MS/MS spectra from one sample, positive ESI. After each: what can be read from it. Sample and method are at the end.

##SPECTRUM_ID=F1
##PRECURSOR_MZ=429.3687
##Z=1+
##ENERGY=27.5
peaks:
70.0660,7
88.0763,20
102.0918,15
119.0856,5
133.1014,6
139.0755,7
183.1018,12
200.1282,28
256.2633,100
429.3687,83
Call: Ion formula probably C24H49N2O4+.
Peak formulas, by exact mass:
  70.0660: C4H8N+
  88.0763: C4H10NO+
  102.0918: C5H12NO+
  119.0856: C9H11+
  133.1014: C10H13+
  139.0755: C8H11O2+
  183.1018: C10H15O3+
  200.1282: C10H18NO3+
  256.2633: C16H34NO+
  429.3687: C24H49N2O4+ (precursor)

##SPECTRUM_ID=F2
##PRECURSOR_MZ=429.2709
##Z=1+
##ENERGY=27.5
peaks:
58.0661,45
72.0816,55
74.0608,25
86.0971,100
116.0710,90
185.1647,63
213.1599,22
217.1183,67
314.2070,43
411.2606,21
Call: C20H37N4O6+; most likely C20H36N4O6 as [M+H]+. No structure assigned.
Peak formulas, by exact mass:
  58.0661: C3H8N+
  72.0816: C4H10N+
  74.0608: C3H8NO+
  86.0971: C5H12N+
  116.0710: C5H10NO2+
  185.1647: C10H21N2O+
  213.1599: C11H21N2O2+
  217.1183: C9H17N2O4+
  314.2070: C15H28N3O4+
  411.2606: C20H35N4O5+ (H2O lost)

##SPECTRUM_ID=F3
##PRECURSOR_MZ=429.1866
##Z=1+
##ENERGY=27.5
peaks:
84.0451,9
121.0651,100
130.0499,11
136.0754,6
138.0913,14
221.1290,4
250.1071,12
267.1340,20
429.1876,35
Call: C19H29N2O9+; most likely C19H28N2O9 as [M+H]+. No structure assigned.
Possible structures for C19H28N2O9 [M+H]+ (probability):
  NC(CCC(=O)NCCc1ccc(OC2OC(CO)C(O)C(O)C2O)cc1)C(=O)O (in silico) (0.18)
  NC(=O)CCC(NCCc1ccc(OC2OC(CO)C(O)C(O)C2O)cc1)C(=O)O (in silico) (0.04)
  none of these (0.78)
Peak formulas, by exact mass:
  84.0451: C4H6NO+
  121.0651: C8H9O+
  130.0499: C5H8NO3+
  136.0754: C8H10NO+
  138.0913: C8H12NO+
  221.1290: C12H17N2O2+
  250.1071: C13H16NO4+
  267.1340: C13H19N2O4+
  429.1876: C19H29N2O9+ (precursor)

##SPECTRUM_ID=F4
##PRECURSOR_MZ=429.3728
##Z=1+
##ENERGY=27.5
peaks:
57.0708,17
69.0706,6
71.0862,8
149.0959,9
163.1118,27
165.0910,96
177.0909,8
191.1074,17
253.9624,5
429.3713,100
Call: The ion is C29H49O2+. Class: Prenol lipids.
Possible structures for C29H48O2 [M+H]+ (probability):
  Cc1c(C)c2c(c(C)c1O)CCC(C)(C=CCC(C)CCCC(C)CCCC(C)C)O2 (0.26)
  none of these (0.74)
Peak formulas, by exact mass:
  57.0708: C4H9+
  69.0706: C5H9+
  71.0862: C5H11+
  149.0959: C10H13O+
  163.1118: C11H15O+
  165.0910: C10H13O2+
  177.0909: C11H13O2+
  191.1074: C12H15O2+
  429.3713: C29H49O2+ (precursor)

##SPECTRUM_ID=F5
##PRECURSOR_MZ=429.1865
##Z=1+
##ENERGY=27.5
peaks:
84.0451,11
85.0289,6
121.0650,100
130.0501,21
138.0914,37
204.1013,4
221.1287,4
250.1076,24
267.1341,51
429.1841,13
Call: C19H29N2O9+; most likely C19H28N2O9 as [M+H]+. No structure assigned.
Possible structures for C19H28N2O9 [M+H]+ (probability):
  NC(CCC(=O)NCCc1ccc(OC2OC(CO)C(O)C(O)C2O)cc1)C(=O)O (in silico) (0.18)
  NC(=O)CCC(NCCc1ccc(OC2OC(CO)C(O)C(O)C2O)cc1)C(=O)O (in silico) (0.04)
  none of these (0.78)
Peak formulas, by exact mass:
  84.0451: C4H6NO+
  85.0289: C4H5O2+
  121.0650: C8H9O+
  130.0501: C5H8NO3+
  138.0914: C8H12NO+
  204.1013: C12H14NO2+
  221.1287: C12H17N2O2+
  250.1076: C13H16NO4+
  267.1341: C13H19N2O4+
  429.1841: C19H29N2O9+ (precursor)

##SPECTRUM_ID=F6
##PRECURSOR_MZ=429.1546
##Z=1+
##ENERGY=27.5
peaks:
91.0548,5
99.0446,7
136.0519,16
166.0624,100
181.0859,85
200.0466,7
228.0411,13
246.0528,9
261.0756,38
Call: C23H25O8+; most likely C23H24O8 as [M+H]+. No structure assigned.
Peak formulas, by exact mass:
  91.0548: C7H7+
  99.0446: C5H7O2+
  136.0519: C8H8O2+•
  166.0624: C9H10O3+•
  181.0859: C10H13O3+
  228.0411: C13H8O4+•
  261.0756: C14H13O5+

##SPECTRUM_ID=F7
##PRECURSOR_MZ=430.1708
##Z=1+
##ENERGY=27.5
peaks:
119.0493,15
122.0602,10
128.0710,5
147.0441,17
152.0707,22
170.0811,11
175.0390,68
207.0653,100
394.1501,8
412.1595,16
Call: The ion is C19H28NO10+. Class: Cinnamic acids and derivatives.
Peak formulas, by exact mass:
  119.0493: C8H7O+
  122.0602: C7H8NO+
  128.0710: C6H10NO2+
  147.0441: C9H7O2+
  152.0707: C8H10NO2+
  170.0811: C8H12NO3+
  175.0390: C10H7O3+
  207.0653: C11H11O4+
  394.1501: C19H24NO8+ (2 H2O lost)
  412.1595: C19H26NO9+ (H2O lost)

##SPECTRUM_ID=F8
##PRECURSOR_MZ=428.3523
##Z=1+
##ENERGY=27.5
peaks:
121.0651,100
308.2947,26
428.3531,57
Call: The ion is C28H46NO2+. Class: Phenols.
Peak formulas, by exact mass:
  121.0651: C8H9O+
  308.2947: C20H38NO+
  428.3531: C28H46NO2+ (precursor)

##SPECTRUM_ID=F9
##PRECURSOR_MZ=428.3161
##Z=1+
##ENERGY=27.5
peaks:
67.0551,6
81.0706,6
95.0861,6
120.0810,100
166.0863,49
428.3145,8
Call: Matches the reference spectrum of FA 18:2 amide of phenylalanine: C27H41NO3, ion [M+H]+.
Peak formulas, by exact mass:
  67.0551: C5H7+
  81.0706: C6H9+
  95.0861: C7H11+
  120.0810: C8H10N+
  166.0863: C9H12NO2+
  428.3145: C27H42NO3+ (precursor)

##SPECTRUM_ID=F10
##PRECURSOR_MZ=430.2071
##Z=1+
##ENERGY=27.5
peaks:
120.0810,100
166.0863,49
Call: Precursor ion composition C20H32NO9+; no structure assigned.
Peak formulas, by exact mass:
  166.0863: C9H12NO2+

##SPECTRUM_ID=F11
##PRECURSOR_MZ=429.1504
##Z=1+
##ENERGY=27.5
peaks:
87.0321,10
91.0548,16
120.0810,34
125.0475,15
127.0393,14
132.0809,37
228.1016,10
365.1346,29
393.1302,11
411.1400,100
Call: C18H25N2O10+ fits the precursor and fragments; [M+H]+ of C18H24N2O10. Structure not assigned.
Peak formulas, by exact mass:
  91.0548: C7H7+
  120.0810: C8H10N+
  125.0475: C6H7NO2+•
  127.0393: C6H7O3+
  132.0809: C9H10N+
  228.1016: C14H14NO2+
  365.1346: C17H21N2O7+ (CH2O2 + H2O lost)
  393.1302: C18H21N2O8+ (2 H2O lost)
  411.1400: C18H23N2O9+ (H2O lost)

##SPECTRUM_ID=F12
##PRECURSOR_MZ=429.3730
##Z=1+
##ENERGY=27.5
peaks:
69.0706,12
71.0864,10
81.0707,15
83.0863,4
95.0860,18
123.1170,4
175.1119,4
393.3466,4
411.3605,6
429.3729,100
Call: C29H49O2+; most likely C29H48O2 as [M+H]+. No structure assigned.
Possible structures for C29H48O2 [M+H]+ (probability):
  CCC(CCC(C)C1CCC2C3C(=O)C=C4CC(O)CCC4(C)C3CCC12C)C(C)C (0.46)
  Stigmastane-3,6-dione, CCC(CCC(C)C1CCC2C3CC(=O)C4CC(=O)CCC4(C)C3CCC12C)C(C)C (0.08)
  CCC(CCC(C)C1CCC2C3C(C=O)=C4CC(O)CCC4(C)C3CCC12C)C(C)C (0.04)
  CCC(CCC(C)C1CCC2C3C(=O)C(=O)C4CCCCC4(C)C3CCC12C)C(C)C (0.03)
  none of these (0.39)
Peak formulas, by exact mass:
  69.0706: C5H9+
  71.0864: C5H11+
  81.0707: C6H9+
  83.0863: C6H11+
  95.0860: C7H11+
  123.1170: C9H15+
  175.1119: C12H15O+
  429.3729: C29H49O2+ (precursor)

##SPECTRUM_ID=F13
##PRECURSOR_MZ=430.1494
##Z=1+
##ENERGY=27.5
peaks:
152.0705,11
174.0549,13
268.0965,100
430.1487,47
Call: The ion is C22H24NO8+.
Peak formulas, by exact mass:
  152.0705: C8H10NO2+
  174.0549: C10H8NO2+
  268.0965: C16H14NO3+
  430.1487: C22H24NO8+ (precursor)

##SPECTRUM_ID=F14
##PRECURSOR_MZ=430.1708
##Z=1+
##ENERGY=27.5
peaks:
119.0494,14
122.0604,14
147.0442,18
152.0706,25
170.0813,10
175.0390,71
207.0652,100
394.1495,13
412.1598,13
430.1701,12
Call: The ion is C19H28NO10+. Class: Cinnamic acids and derivatives.
Peak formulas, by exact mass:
  119.0494: C8H7O+
  122.0604: C7H8NO+
  147.0442: C9H7O2+
  152.0706: C8H10NO2+
  170.0813: C8H12NO3+
  175.0390: C10H7O3+
  207.0652: C11H11O4+
  394.1495: C19H24NO8+ (2 H2O lost)
  412.1598: C19H26NO9+ (H2O lost)
  430.1701: C19H28NO10+ (precursor)

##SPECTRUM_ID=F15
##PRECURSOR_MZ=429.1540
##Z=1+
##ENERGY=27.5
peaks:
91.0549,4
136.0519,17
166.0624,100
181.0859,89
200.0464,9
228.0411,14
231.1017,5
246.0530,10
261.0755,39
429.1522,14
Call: C23H25O8+; most likely C23H24O8 as [M+H]+. No structure assigned.
Peak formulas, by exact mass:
  91.0549: C7H7+
  136.0519: C8H8O2+•
  166.0624: C9H10O3+•
  181.0859: C10H13O3+
  228.0411: C13H8O4+•
  231.1017: C14H15O3+
  246.0530: C13H10O5+•
  261.0755: C14H13O5+
  429.1522: C23H25O8+ (precursor)

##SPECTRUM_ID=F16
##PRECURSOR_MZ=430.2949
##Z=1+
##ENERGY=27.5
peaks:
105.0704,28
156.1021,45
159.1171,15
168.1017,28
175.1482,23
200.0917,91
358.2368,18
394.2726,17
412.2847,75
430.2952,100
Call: The ion is C26H40NO4+.
Peak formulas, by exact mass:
  105.0704: C8H9+
  156.1021: C8H14NO2+
  159.1171: C12H15+
  168.1017: C9H14NO2+
  175.1482: C13H19+
  200.0917: C9H14NO4+
  358.2368: C22H32NO3+ (C4H8O lost)
  412.2847: C26H38NO3+ (H2O lost)
  430.2952: C26H40NO4+ (precursor)

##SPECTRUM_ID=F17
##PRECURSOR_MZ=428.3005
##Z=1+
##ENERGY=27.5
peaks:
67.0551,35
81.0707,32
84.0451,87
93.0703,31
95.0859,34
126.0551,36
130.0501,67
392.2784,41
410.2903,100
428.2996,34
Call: The ion is C23H42NO6+.
Peak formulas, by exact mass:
  67.0551: C5H7+
  81.0707: C6H9+
  84.0451: C4H6NO+
  93.0703: C7H9+
  95.0859: C7H11+
  126.0551: C6H8NO2+
  130.0501: C5H8NO3+
  392.2784: C23H38NO4+ (2 H2O lost)
  410.2903: C23H40NO5+ (H2O lost)
  428.2996: C23H42NO6+ (precursor)

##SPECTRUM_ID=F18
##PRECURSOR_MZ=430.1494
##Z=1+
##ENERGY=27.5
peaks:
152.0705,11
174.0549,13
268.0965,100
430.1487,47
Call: The ion is C22H24NO8+.
Peak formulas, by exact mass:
  152.0705: C8H10NO2+
  174.0549: C10H8NO2+
  268.0965: C16H14NO3+
  430.1487: C22H24NO8+ (precursor)

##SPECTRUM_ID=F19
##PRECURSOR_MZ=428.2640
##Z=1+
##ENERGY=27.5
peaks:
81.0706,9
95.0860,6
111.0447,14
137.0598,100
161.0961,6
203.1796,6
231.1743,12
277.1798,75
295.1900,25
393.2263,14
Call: The ion is C22H38NO7+.
Peak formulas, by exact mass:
  81.0706: C6H9+
  95.0860: C7H11+
  111.0447: C6H7O2+
  137.0598: C8H9O2+
  161.0961: C11H13O+
  203.1796: C15H23+
  231.1743: C16H23O+
  277.1798: C17H25O3+
  295.1900: C17H27O4+
  393.2263: C22H33O6+ (H2O + NH3 lost)

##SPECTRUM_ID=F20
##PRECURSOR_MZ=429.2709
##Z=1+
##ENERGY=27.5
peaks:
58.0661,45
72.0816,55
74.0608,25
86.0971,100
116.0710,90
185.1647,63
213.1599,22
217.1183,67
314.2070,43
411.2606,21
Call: C20H37N4O6+; most likely C20H36N4O6 as [M+H]+. No structure assigned.
Peak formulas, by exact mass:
  58.0661: C3H8N+
  72.0816: C4H10N+
  74.0608: C3H8NO+
  86.0971: C5H12N+
  116.0710: C5H10NO2+
  185.1647: C10H21N2O+
  213.1599: C11H21N2O2+
  217.1183: C9H17N2O4+
  314.2070: C15H28N3O4+
  411.2606: C20H35N4O5+ (H2O lost)

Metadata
Source given for the study: Coptis chinensis
Acquired on: Q Exactive
Study: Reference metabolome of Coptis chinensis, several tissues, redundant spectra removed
